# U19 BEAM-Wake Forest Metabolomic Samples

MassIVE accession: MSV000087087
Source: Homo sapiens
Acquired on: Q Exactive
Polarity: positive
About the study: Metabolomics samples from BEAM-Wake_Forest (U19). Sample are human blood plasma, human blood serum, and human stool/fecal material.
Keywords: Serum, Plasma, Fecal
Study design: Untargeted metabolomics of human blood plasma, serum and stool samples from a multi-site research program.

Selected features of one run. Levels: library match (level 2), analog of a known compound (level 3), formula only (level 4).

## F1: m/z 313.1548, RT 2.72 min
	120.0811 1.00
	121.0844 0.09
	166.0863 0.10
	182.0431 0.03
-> [M+H]+ of C18H20N2O3: Phe-Phe, NC(Cc1ccccc1)C(=O)NC(Cc1ccccc1)C(=O)O, or an isomer much like it.
Candidates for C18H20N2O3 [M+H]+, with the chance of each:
  Phe-Phe, NC(Cc1ccccc1)C(=O)NC(Cc1ccccc1)C(=O)O (0.94)
  none of these (0.06)
Peaks:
  166.0863 = C9H12NO2+
  120.0811 = C8H10N+

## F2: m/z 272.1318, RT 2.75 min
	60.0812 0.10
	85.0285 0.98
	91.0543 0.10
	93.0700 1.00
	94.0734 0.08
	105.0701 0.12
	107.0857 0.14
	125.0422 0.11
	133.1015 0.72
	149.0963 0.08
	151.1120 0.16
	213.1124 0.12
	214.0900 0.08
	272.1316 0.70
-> The ion is C13H22NO3S+.
Peaks:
  272.1316 = precursor
  214.0900 = C10H16NO2S+ (loss of C3H6O)
  151.1120 = C10H15O+
  149.0963 = C10H13O+
  133.1015 = C10H13+
  125.0422 = C7H9S+
  107.0857 = C8H11+
  105.0701 = C8H9+
  93.0700 = C7H9+
  91.0543 = C7H7+
  85.0285 = C4H5O2+
  60.0812 = C3H10N+

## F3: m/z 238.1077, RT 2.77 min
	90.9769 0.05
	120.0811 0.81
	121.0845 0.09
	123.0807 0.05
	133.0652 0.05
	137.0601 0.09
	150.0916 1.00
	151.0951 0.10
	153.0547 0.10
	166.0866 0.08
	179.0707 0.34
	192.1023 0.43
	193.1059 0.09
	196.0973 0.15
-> C12H15NO4, [M+H]+: N-Acetyl-O-methyltyrosine or an isomer (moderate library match). COc1ccc(CC(NC(C)=O)C(=O)O)cc1.
Peaks:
  196.0973 = C10H14NO3+ (loss of C2H2O)
  192.1023 = C11H14NO2+ (loss of CH2O2)
  179.0707 = C10H11O3+ (loss of C2H5NO)
  150.0916 = C9H12NO+ (loss of C3H4O3)
  137.0601 = C8H9O2+
  133.0652 = C9H9O+

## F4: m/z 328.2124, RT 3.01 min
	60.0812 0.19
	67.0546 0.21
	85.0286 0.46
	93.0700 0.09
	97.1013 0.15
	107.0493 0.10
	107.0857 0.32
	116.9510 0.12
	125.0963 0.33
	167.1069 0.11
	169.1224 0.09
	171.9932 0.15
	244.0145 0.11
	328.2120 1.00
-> CAR 10:2;O, C17H29NO5, [M+H]+; acylcarnitine by its class-specific fragments. The places of the oxygens and of any double bond are not determined.
Peaks:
  328.2120 = precursor
  169.1224 = C10H17O2+
  167.1069 = C10H15O2+
  125.0963 = C8H13O+
  107.0857 = C8H11+
  107.0493 = C7H7O+
  97.1013 = C7H13+
  93.0700 = C7H9+
  85.0286 = C4H5O2+
  67.0546 = C5H7+
  60.0812 = C3H10N+

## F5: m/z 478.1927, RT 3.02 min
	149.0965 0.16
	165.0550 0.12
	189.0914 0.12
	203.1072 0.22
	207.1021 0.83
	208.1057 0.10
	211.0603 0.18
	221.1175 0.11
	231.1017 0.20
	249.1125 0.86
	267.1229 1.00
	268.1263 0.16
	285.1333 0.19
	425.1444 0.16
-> Ion C20H32NO12+, likely [M+NH4]+ of C20H28O12; structure open.
Peaks:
  425.1444 = C20H25O10+ (loss of 2 H2O + NH3)
  285.1333 = C14H21O6+
  267.1229 = C14H19O5+
  249.1125 = C14H17O4+
  231.1017 = C14H15O3+
  221.1175 = C13H17O3+
  211.0603 = C10H11O5+
  207.1021 = C12H15O3+
  203.1072 = C13H15O2+
  189.0914 = C12H13O2+
  165.0550 = C9H9O3+
  149.0965 = C10H13O+

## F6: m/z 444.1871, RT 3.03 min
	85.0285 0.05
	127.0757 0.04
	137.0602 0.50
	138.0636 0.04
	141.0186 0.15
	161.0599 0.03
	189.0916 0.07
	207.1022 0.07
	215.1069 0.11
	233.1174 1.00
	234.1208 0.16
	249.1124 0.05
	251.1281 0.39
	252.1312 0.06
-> Ion C20H30NO10+, likely [M+NH4]+ of C20H26O10; structure open. Class: Organooxygen compounds.
Candidates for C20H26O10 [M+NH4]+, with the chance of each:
  delta-CEHC glucuronide, Cc1cc(OC2OC(C(=O)O)C(O)C(O)C2O)cc2c1OC(C)(CCC(=O)O)CC2 (0.13)
  none of these (0.87)
Peaks:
  251.1281 = C14H19O4+
  249.1124 = C14H17O4+
  233.1174 = C14H17O3+
  215.1069 = C14H15O2+
  207.1022 = C12H15O3+
  189.0916 = C12H13O2+
  141.0186 = C6H5O4+
  137.0602 = C8H9O2+
  85.0285 = C4H5O2+

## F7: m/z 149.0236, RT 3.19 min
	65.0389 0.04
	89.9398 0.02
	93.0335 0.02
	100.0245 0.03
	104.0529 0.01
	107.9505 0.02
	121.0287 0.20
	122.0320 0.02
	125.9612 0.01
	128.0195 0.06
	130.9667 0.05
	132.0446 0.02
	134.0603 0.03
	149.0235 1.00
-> The ion is C8H5O3+.
Peaks:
  149.0235 = precursor
  121.0287 = C7H5O2+ (loss of CO)
  93.0335 = C6H5O+ (loss of C2O2)
  65.0389 = C5H5+ (loss of C3O3)

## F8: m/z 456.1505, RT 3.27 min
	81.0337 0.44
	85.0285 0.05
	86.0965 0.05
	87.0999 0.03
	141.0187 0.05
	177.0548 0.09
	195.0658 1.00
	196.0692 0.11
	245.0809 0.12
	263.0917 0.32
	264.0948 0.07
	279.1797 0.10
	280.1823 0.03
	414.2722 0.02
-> Ion C20H26NO11+, likely [M+NH4]+ of C20H22O11; structure open.
Peaks:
  263.0917 = C14H15O5+
  245.0809 = C14H13O4+
  195.0658 = C10H11O4+
  177.0548 = C10H9O3+
  141.0187 = C6H5O4+
  85.0285 = C4H5O2+
  81.0337 = C5H5O+

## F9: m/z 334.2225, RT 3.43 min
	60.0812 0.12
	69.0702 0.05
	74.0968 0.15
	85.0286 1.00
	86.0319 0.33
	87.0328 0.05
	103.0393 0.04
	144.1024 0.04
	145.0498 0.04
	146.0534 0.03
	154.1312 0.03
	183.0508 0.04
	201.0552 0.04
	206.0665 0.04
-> CAR 9:0;O2, C16H31NO6, [M+H]+; acylcarnitine by its class-specific fragments. The places of the oxygens and of any double bond are not determined.
Peaks:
  85.0286 = C4H5O2+
  74.0968 = C4H12N+
  69.0702 = C5H9+
  60.0812 = C3H10N+

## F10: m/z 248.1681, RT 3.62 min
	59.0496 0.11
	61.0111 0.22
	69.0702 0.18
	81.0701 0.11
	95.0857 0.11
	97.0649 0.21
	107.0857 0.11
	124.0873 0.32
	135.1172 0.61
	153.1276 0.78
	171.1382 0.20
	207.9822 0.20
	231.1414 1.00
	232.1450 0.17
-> The ion is C12H26NO2S+.
Peaks:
  231.1414 = C12H23O2S+ (loss of NH3)
  171.1382 = C10H19O2+ (loss of C2H7NS)
  153.1276 = C10H17O+ (loss of C2H9NOS)
  135.1172 = C10H15+
  107.0857 = C8H11+
  97.0649 = C6H9O+
  95.0857 = C7H11+
  81.0701 = C6H9+
  69.0702 = C5H9+
  61.0111 = C2H5S+
  59.0496 = C3H7O+

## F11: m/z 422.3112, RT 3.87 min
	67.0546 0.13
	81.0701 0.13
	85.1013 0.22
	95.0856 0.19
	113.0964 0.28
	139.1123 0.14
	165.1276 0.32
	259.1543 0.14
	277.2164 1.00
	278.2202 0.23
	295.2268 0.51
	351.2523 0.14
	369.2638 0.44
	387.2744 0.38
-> Ion C21H44NO7+, likely [M+NH4]+ of C21H40O7; structure open.
Peaks:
  387.2744 = C21H39O6+ (loss of H2O + NH3)
  369.2638 = C21H37O5+ (loss of 2 H2O + NH3)
  295.2268 = C18H31O3+
  277.2164 = C18H29O2+
  165.1276 = C11H17O+
  139.1123 = C9H15O+
  113.0964 = C7H13O+
  95.0856 = C7H11+
  85.1013 = C6H13+
  81.0701 = C6H9+
  67.0546 = C5H7+

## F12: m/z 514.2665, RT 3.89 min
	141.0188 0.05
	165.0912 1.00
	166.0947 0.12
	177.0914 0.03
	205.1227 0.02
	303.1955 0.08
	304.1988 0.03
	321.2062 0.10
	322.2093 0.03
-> Ion C25H40NO10+, likely [M+NH4]+ of C25H36O10; structure open. Class: Organooxygen compounds.
Candidates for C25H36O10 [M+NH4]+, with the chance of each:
  alpha-CMBHC glucuronide, Cc1c(C)c2c(c(C)c1OC1OC(C(=O)O)C(O)C(O)C1O)CCC(C)(CCCC(C)C(=O)O)O2 (0.16)
  none of these (0.84)
Peaks:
  321.2062 = C19H29O4+
  303.1955 = C19H27O3+
  165.0912 = C10H13O2+
  141.0188 = C6H5O4+

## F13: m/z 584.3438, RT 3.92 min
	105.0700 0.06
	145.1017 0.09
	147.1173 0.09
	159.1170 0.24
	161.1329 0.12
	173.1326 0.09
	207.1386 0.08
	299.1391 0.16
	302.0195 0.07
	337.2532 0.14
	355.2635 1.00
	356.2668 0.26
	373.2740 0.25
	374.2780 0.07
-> Ion C30H50NO10+, likely [M+NH4]+ of C30H46O10; structure open. Class: Steroids and steroid derivatives.
Peaks:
  373.2740 = C24H37O3+
  355.2635 = C24H35O2+
  207.1386 = C13H19O2+
  173.1326 = C13H17+
  161.1329 = C12H17+
  159.1170 = C12H15+
  147.1173 = C11H15+
  145.1017 = C11H13+
  105.0700 = C8H9+

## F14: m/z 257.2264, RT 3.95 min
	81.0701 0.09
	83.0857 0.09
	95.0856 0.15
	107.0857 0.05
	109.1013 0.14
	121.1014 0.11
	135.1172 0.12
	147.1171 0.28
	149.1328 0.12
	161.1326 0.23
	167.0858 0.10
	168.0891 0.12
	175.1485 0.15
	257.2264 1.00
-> The ion is C19H29+.
Candidates, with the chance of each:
  Androstane-3,17-diol, CC12CCC3C(CCC4CC(O)CCC43C)C1CCC2O as [M+H-2H2O]+ (0.08)
  CC12CCCC1C1CC=C3CC(O)CCC3(C)C1CC2 as [M+H-H2O]+ (0.08)
  CC12CCCC=C1CCC1C2CCC2(C)C(O)CCC12 as [M+H-H2O]+ (0.08)
  none of these (0.76)
Peaks:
  257.2264 = precursor
  175.1485 = C13H19+ (loss of C6H10)
  161.1326 = C12H17+ (loss of C7H12)
  149.1328 = C11H17+
  147.1171 = C11H15+
  135.1172 = C10H15+
  121.1014 = C9H13+
  109.1013 = C8H13+
  107.0857 = C8H11+
  95.0856 = C7H11+
  83.0857 = C6H11+
  81.0701 = C6H9+

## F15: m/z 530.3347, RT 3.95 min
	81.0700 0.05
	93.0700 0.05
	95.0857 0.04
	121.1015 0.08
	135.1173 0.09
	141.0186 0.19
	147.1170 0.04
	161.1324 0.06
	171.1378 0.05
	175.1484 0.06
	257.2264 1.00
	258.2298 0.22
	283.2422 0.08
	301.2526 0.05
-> Ion C27H48NO9+, likely [M+NH4]+ of C27H44O9; structure open. Class: Steroids and steroid derivatives.
Candidates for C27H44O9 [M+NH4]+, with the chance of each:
  Pregnanetriol 3a-O-b-glucuronide, CC(O)C1(O)CCC2C3CCC4CC(OC5OC(C(=O)O)C(O)C(O)C5O)CCC4(C)C3CCC21C (0.36)
  CC(O)C1CCC2C3CC(OC4OC(C(=O)O)C(O)C(O)C4O)C4CC(O)CCC4(C)C3CCC12C (0.07)
  CC(O)C1CCC2C3CC(O)C4CC(OC5OC(C(=O)O)C(O)C(O)C5O)CCC4(C)C3CCC12C (0.06)
  CC12CCC(O)CC1CCC1C2CCC2(C)C(C(CO)OC3OC(C(=O)O)C(O)C(O)C3O)CCC12 (0.04)
  none of these (0.47)
Peaks:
  301.2526 = C21H33O+
  283.2422 = C21H31+
  257.2264 = C19H29+
  175.1484 = C13H19+
  171.1378 = C10H19O2+
  161.1324 = C12H17+
  147.1170 = C11H15+
  141.0186 = C6H5O4+
  135.1173 = C10H15+
  121.1015 = C9H13+
  95.0857 = C7H11+
  93.0700 = C7H9+
  81.0700 = C6H9+

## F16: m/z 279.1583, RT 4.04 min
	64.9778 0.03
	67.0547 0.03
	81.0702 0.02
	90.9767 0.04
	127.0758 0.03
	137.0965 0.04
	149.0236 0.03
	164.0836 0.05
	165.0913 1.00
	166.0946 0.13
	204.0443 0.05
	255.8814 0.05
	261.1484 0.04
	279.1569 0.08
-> Ion C16H23O4+, likely [M+H]+ of C16H22O4; structure open.
Candidates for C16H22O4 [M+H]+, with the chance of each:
  alpha-Cehc, Cc1c(C)c2c(c(C)c1O)CCC(C)(CCC(=O)O)O2 (0.50)
  Cc1c(C)c2c(c(C)c1O)CC(CCC(=O)O)C(C)O2 (0.08)
  alpha-tocopheronolactone, Cc1c(C)c(O)c(CCC2(C)CCC(=O)O2)c(C)c1O (0.06)
  Cc1c(C)c2c(c(C)c1O)CC(CC(=O)O)C(C)(C)O2 (0.04)
  none of these (0.32)
Peaks:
  279.1569 = precursor
  165.0913 = C10H13O2+
  137.0965 = C9H13O+

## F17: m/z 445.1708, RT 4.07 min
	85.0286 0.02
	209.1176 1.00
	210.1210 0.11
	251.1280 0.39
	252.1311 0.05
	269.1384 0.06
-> Ion C20H29O11+, likely [M+H]+ of C20H28O11; structure open.
Candidates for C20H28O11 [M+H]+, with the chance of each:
  CCCCCc1oc(CCC(=O)OC2OC(C(=O)O)C(O)C(O)C2O)c(C(=O)O)c1C (in silico) (0.11)
  none of these (0.89)
Peaks:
  269.1384 = C14H21O5+
  251.1280 = C14H19O4+
  209.1176 = C12H17O3+

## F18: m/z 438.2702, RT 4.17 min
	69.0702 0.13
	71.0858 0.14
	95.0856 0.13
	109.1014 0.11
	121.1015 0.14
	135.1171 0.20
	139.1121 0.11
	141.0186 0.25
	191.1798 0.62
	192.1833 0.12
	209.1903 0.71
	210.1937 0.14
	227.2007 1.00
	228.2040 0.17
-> Ion C20H40NO9+, likely [M+NH4]+ of C20H36O9; structure open.
Peaks:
  227.2007 = C14H27O2+
  209.1903 = C14H25O+
  191.1798 = C14H23+
  141.0186 = C6H5O4+
  139.1121 = C9H15O+
  135.1171 = C10H15+
  121.1015 = C9H13+
  109.1014 = C8H13+
  95.0856 = C7H11+
  71.0858 = C5H11+
  69.0702 = C5H9+

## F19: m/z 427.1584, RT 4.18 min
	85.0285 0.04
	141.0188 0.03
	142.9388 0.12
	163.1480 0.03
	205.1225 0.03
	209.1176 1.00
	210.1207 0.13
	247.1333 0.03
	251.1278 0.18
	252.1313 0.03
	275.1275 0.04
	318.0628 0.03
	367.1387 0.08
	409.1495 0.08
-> The ion is C20H27O10+.
Peaks:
  409.1495 = C20H25O9+ (loss of H2O)
  367.1387 = C18H23O8+ (loss of C2H4O2)
  251.1278 = C14H19O4+
  209.1176 = C12H17O3+
  85.0285 = C4H5O2+

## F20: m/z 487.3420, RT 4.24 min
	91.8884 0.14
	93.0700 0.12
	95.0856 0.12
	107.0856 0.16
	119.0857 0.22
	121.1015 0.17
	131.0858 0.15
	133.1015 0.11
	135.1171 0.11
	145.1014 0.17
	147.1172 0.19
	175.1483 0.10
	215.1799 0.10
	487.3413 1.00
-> The ion is C30H47O5+.
Candidates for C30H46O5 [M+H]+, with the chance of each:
  24-Hydroxyglycyrrhetic acid, CC1(C(=O)O)CCC2(C)CCC3(C)C(=CC(=O)C4C5(C)CCC(O)C(C)(CO)C5CCC43C)C2C1 (0.08)
  actinidic acid, C=C1CCC2(C(=O)O)CCC3(C)C(=CCC4C5(C)CC(O)C(O)C(C)(CO)C5CCC43C)C2C1C (0.04)
  CC1(C(=O)O)CCC2(C)CCC3(C)C(=CC(=O)C4C5(C)CC(O)C(O)C(C)(C)C5CCC43C)C2C1 (0.03)
  Melilotigenin, CC1(C(=O)O)CC(=O)C2(C)CCC3(C)C(=CCC4C5(C)CCC(O)C(C)(CO)C5CCC43C)C2C1 (0.03)
  none of these (0.82)
Peaks:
  487.3413 = precursor
  215.1799 = C16H23+
  175.1483 = C13H19+
  147.1172 = C11H15+
  145.1014 = C11H13+
  135.1171 = C10H15+
  133.1015 = C10H13+
  131.0858 = C10H11+
  121.1015 = C9H13+
  119.0857 = C9H11+
  107.0856 = C8H11+
  95.0856 = C7H11+
  93.0700 = C7H9+
